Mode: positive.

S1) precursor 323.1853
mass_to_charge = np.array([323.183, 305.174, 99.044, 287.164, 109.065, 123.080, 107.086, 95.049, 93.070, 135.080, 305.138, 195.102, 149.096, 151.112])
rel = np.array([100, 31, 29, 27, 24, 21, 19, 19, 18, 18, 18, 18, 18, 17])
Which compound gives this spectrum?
No annotation. RT = 382 s

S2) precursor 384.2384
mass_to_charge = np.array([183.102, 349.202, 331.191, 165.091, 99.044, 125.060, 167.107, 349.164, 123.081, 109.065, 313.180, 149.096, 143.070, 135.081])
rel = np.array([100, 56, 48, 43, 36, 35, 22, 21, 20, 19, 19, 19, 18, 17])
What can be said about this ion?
Ion C20H34NO6+, likely [M+NH4]+ of C20H30O6; structure open. Confidence 0.96. RT = 401 s.
Peak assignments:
349.202 C20H29O5+ (loss of H2O + NH3)
331.191 C20H27O4+ (loss of 2 H2O + NH3)
313.180 C20H25O3+ (loss of H9NO3)
183.102 C10H15O3+
167.107 C10H15O2+
165.091 C10H13O2+
143.070 C7H11O3+
125.060 C7H9O2+
109.065 C7H9O+
99.044 C5H7O2+

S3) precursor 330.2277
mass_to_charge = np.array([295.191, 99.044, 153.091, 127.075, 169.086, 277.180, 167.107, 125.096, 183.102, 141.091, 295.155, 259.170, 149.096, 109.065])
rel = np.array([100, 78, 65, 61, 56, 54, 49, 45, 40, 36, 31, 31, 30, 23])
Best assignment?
Ion C17H32NO5+, likely [M+NH4]+ of C17H28O5; structure open. Confidence 0.98. RT = 383 s.
Peak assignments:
295.191 C17H27O4+ (loss of H2O + NH3)
277.180 C17H25O3+ (loss of 2 H2O + NH3)
259.170 C17H23O2+ (loss of H9NO3)
183.102 C10H15O3+
169.086 C9H13O3+
167.107 C10H15O2+
153.091 C9H13O2+
141.091 C8H13O2+
127.075 C7H11O2+
125.096 C8H13O+
109.065 C7H9O+
99.044 C5H7O2+

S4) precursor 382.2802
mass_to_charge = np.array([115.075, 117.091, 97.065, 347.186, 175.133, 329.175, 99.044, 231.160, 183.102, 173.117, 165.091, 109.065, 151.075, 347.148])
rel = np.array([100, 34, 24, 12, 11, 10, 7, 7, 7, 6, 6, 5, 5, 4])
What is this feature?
Ion C18H40NO7+, likely [M+NH4]+ of C18H36O7; structure open. Confidence 0.94. RT = 391 s.
Peak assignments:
183.102 C10H15O3+
175.133 C9H19O3+
173.117 C9H17O3+
165.091 C10H13O2+
151.075 C9H11O2+
117.091 C6H13O2+
115.075 C6H11O2+
109.065 C7H9O+
99.044 C5H7O2+
97.065 C6H9O+

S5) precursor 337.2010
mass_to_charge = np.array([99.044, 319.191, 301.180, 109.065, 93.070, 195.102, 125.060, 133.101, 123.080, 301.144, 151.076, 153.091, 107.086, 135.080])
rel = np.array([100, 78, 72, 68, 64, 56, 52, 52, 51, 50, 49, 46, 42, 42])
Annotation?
Composition C19H29O5+; not identified further. Confidence 1.00. RT = 382 s.
Peak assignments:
319.191 C19H27O4+ (loss of H2O)
301.180 C19H25O3+ (loss of 2 H2O)
195.102 C11H15O3+
153.091 C9H13O2+
151.076 C9H11O2+
125.060 C7H9O2+
109.065 C7H9O+
107.086 C8H11+
99.044 C5H7O2+
93.070 C7H9+

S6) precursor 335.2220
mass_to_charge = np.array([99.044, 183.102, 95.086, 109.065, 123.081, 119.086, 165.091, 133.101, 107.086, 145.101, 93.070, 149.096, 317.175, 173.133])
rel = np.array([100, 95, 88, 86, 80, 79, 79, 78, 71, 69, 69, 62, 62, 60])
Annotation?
Composition C20H31O4+; not identified further. Confidence 1.00. RT = 394 s.
Peak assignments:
183.102 C10H15O3+
173.133 C13H17+
165.091 C10H13O2+
119.086 C9H11+
109.065 C7H9O+
107.086 C8H11+
99.044 C5H7O2+
95.086 C7H11+
93.070 C7H9+

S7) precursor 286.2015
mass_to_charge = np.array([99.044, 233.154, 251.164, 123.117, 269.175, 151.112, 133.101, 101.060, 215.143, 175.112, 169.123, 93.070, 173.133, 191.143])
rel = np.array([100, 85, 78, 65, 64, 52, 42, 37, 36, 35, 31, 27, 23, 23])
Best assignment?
Composition C15H28NO4+; not identified further. Confidence 1.00. RT = 398 s.
Peak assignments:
269.175 C15H25O4+ (loss of NH3)
251.164 C15H23O3+ (loss of H2O + NH3)
233.154 C15H21O2+ (loss of 2 H2O + NH3)
215.143 C15H19O+ (loss of H9NO3)
191.143 C13H19O+ (loss of C2H9NO3)
175.112 C12H15O+
173.133 C13H17+
169.123 C10H17O2+
151.112 C10H15O+
123.117 C9H15+
101.060 C5H9O2+
99.044 C5H7O2+
93.070 C7H9+

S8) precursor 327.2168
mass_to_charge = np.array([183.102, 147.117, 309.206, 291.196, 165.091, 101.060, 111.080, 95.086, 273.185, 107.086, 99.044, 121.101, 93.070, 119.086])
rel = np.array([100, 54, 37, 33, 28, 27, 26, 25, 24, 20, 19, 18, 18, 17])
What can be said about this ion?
Composition C18H31O5+; not identified further. Confidence 1.00. RT = 396 s.
Peak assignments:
309.206 C18H29O4+ (loss of H2O)
291.196 C18H27O3+ (loss of 2 H2O)
273.185 C18H25O2+ (loss of 3 H2O)
183.102 C10H15O3+
165.091 C10H13O2+
147.117 C11H15+
119.086 C9H11+
111.080 C7H11O+
107.086 C8H11+
101.060 C5H9O2+
99.044 C5H7O2+
95.086 C7H11+
93.070 C7H9+

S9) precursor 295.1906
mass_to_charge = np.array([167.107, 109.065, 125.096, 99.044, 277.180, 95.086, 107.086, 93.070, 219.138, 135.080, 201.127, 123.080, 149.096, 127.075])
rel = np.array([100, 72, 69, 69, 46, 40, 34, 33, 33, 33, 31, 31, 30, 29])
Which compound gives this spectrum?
Composition C17H27O4+; not identified further. Confidence 1.00. RT = 384 s.
Peak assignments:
277.180 C17H25O3+ (loss of H2O)
219.138 C14H19O2+ (loss of C3H8O2)
201.127 C14H17O+ (loss of C3H10O3)
167.107 C10H15O2+
127.075 C7H11O2+
125.096 C8H13O+
109.065 C7H9O+
107.086 C8H11+
99.044 C5H7O2+
95.086 C7H11+
93.070 C7H9+

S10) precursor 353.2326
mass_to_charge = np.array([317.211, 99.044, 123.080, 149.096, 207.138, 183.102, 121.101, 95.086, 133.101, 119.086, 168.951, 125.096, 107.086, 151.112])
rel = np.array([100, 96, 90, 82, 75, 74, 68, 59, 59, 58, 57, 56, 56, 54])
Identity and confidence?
Ion C20H33O5+, likely [M+H]+ of C20H32O5; structure open. Confidence 0.70. RT = 395 s.
Peak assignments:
317.211 C20H29O3+ (loss of 2 H2O)
207.138 C13H19O2+
183.102 C10H15O3+
151.112 C10H15O+
125.096 C8H13O+
119.086 C9H11+
107.086 C8H11+
99.044 C5H7O2+
95.086 C7H11+

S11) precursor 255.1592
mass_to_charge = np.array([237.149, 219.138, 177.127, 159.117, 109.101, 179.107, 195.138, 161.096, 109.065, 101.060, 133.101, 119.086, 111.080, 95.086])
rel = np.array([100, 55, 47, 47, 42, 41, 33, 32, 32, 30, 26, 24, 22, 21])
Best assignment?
Ion C14H23O4+, likely [M+H]+ of C14H22O4; structure open. Confidence 0.84. RT = 384 s.
Peak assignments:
237.149 C14H21O3+ (loss of H2O)
219.138 C14H19O2+ (loss of 2 H2O)
195.138 C12H19O2+ (loss of C2H4O2)
179.107 C11H15O2+ (loss of C3H8O2)
177.127 C12H17O+ (loss of C2H6O3)
161.096 C11H13O+ (loss of C3H10O3)
159.117 C12H15+ (loss of C2H8O4)
119.086 C9H11+
111.080 C7H11O+
109.101 C8H13+
109.065 C7H9O+
101.060 C5H9O2+
95.086 C7H11+
Structure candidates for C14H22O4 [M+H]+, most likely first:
CC1CCC2C(C)OC3OC4(C)CCC1C32OO4, p=0.10
other, p=0.90

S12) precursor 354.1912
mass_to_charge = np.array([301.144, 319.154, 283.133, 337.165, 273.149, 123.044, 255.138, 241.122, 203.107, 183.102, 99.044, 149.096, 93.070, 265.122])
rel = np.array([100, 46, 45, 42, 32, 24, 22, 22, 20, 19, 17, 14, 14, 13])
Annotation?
Ion C18H28NO6+, likely [M+NH4]+ of C18H24O6; structure open. Confidence 1.00. RT = 389 s.
Peak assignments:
337.165 C18H25O6+ (loss of NH3)
319.154 C18H23O5+ (loss of H2O + NH3)
301.144 C18H21O4+ (loss of 2 H2O + NH3)
283.133 C18H19O3+ (loss of H9NO3)
273.149 C17H21O3+ (loss of CH7NO3)
265.122 C18H17O2+ (loss of H11NO4)
255.138 C17H19O2+ (loss of CH9NO4)
241.122 C16H17O2+
203.107 C13H15O2+
183.102 C10H15O3+
123.044 C7H7O2+
99.044 C5H7O2+
93.070 C7H9+

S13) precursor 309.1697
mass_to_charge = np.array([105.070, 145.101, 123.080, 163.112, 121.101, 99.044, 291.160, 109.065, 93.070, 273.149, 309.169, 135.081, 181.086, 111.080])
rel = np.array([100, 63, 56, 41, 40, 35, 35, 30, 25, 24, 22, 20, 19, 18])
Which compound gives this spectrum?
Composition C17H25O5+; not identified further. Confidence 1.00. RT = 382 s.
Peak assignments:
309.169 C17H25O5+ (precursor)
291.160 C17H23O4+ (loss of H2O)
273.149 C17H21O3+ (loss of 2 H2O)
181.086 C10H13O3+
163.112 C11H15O+
111.080 C7H11O+
109.065 C7H9O+
105.070 C8H9+
99.044 C5H7O2+
93.070 C7H9+

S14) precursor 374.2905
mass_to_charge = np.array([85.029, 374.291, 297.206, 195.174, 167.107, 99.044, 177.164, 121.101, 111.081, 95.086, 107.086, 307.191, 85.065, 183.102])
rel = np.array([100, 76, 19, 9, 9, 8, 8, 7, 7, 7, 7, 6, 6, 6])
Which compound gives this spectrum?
Lipid: CAR 13:0;O (C20H39NO5, [M+H]+). RT = 400 s.
Peak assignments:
374.291 C20H40NO5+ (precursor)
297.206 C17H29O4+ (loss of C3H11NO)
195.174 C13H23O+
183.102 C10H15O3+
177.164 C13H21+
167.107 C10H15O2+
111.081 C7H11O+
107.086 C8H11+
99.044 C5H7O2+
95.086 C7H11+
85.065 C5H9O+
85.029 C4H5O2+

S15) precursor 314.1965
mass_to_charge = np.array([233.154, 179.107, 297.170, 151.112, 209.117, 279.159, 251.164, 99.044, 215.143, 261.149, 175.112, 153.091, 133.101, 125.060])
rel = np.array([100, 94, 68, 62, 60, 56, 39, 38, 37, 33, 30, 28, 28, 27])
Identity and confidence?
Ion C16H28NO5+, likely [M+NH4]+ of C16H24O5; structure open. Confidence 0.99. RT = 397 s.
Peak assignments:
297.170 C16H25O5+ (loss of NH3)
279.159 C16H23O4+ (loss of H2O + NH3)
261.149 C16H21O3+ (loss of 2 H2O + NH3)
251.164 C15H23O3+ (loss of CH5NO2)
233.154 C15H21O2+ (loss of CH7NO3)
215.143 C15H19O+ (loss of CH9NO4)
209.117 C12H17O3+
179.107 C11H15O2+
153.091 C9H13O2+
151.112 C10H15O+
125.060 C7H9O2+
99.044 C5H7O2+

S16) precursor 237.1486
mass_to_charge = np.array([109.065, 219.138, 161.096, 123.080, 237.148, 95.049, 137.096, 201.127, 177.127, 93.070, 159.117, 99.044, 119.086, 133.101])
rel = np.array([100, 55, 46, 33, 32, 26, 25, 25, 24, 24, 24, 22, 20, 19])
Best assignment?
Composition C14H21O3+; not identified further. Confidence 1.00. RT = 382 s.
Peak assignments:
237.148 C14H21O3+ (precursor)
219.138 C14H19O2+ (loss of H2O)
201.127 C14H17O+ (loss of 2 H2O)
177.127 C12H17O+ (loss of C2H4O2)
161.096 C11H13O+ (loss of C3H8O2)
159.117 C12H15+ (loss of C2H6O3)
137.096 C9H13O+
119.086 C9H11+
109.065 C7H9O+
99.044 C5H7O2+
95.049 C6H7O+
93.070 C7H9+

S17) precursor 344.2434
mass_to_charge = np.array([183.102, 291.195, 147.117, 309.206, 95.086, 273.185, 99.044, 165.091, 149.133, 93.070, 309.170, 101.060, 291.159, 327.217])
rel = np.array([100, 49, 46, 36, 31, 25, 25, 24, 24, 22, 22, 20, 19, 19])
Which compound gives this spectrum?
Composition C18H34NO5+; not identified further. Confidence 1.00. RT = 392 s.
Peak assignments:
327.217 C18H31O5+ (loss of NH3)
309.206 C18H29O4+ (loss of H2O + NH3)
291.195 C18H27O3+ (loss of 2 H2O + NH3)
273.185 C18H25O2+ (loss of H9NO3)
183.102 C10H15O3+
165.091 C10H13O2+
149.133 C11H17+
147.117 C11H15+
101.060 C5H9O2+
99.044 C5H7O2+
95.086 C7H11+
93.070 C7H9+

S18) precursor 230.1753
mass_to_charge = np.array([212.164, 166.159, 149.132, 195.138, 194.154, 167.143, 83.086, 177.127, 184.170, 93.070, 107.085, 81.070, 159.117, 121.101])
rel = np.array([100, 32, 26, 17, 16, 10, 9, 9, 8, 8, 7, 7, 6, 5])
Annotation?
Ion C12H24NO3+, likely [M+H]+ of C12H23NO3; structure open. Likely class: Fatty Acyls. Confidence 0.98. RT = 400 s.
Peak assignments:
212.164 C12H22NO2+ (loss of H2O)
195.138 C12H19O2+ (loss of H2O + NH3)
194.154 C12H20NO+ (loss of 2 H2O)
184.170 C11H22NO+ (loss of CH2O2)
177.127 C12H17O+ (loss of 2 H2O + NH3)
167.143 C11H19O+ (loss of CH5NO2)
166.159 C11H20N+ (loss of CH2O2 + H2O)
159.117 C12H15+ (loss of H9NO3)
149.132 C11H17+ (loss of CH7NO3)
107.085 C8H11+
93.070 C7H9+
83.086 C6H11+
81.070 C6H9+
Structure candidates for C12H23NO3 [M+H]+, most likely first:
12-amino-12-oxododecanoic acid, NC(=O)CCCCCCCCCCC(=O)O (in silico), p=0.21
other, p=0.79

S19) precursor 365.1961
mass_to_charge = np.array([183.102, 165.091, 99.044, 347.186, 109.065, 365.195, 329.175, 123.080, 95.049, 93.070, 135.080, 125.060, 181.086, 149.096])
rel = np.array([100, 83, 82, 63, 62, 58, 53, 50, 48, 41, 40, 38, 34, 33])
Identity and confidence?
Composition C20H29O6+; not identified further. Confidence 0.99. RT = 381 s.
Peak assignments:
365.195 C20H29O6+ (precursor)
347.186 C20H27O5+ (loss of H2O)
329.175 C20H25O4+ (loss of 2 H2O)
183.102 C10H15O3+
181.086 C10H13O3+
165.091 C10H13O2+
125.060 C7H9O2+
109.065 C7H9O+
99.044 C5H7O2+
95.049 C6H7O+
93.070 C7H9+

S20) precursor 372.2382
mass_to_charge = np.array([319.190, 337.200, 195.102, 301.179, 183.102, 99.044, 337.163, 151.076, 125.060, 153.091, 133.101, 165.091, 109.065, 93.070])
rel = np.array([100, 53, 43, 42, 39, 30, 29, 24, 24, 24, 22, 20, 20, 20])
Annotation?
Ion C19H34NO6+, likely [M+NH4]+ of C19H30O6; structure open. Confidence 0.99. RT = 383 s.
Peak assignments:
337.200 C19H29O5+ (loss of H2O + NH3)
319.190 C19H27O4+ (loss of 2 H2O + NH3)
301.179 C19H25O3+ (loss of H9NO3)
195.102 C11H15O3+
183.102 C10H15O3+
165.091 C10H13O2+
153.091 C9H13O2+
151.076 C9H11O2+
125.060 C7H9O2+
109.065 C7H9O+
99.044 C5H7O2+
93.070 C7H9+

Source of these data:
Source given for the study: environmental samples
Instrument: Q Exactive
Study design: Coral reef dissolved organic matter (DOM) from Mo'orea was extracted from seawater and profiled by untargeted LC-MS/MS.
Method: Q Exactive LC-MS/MS, PPL extract
Setting: coral reef, Mo'orea
Material: seawater DOM (PPL extract)
Study: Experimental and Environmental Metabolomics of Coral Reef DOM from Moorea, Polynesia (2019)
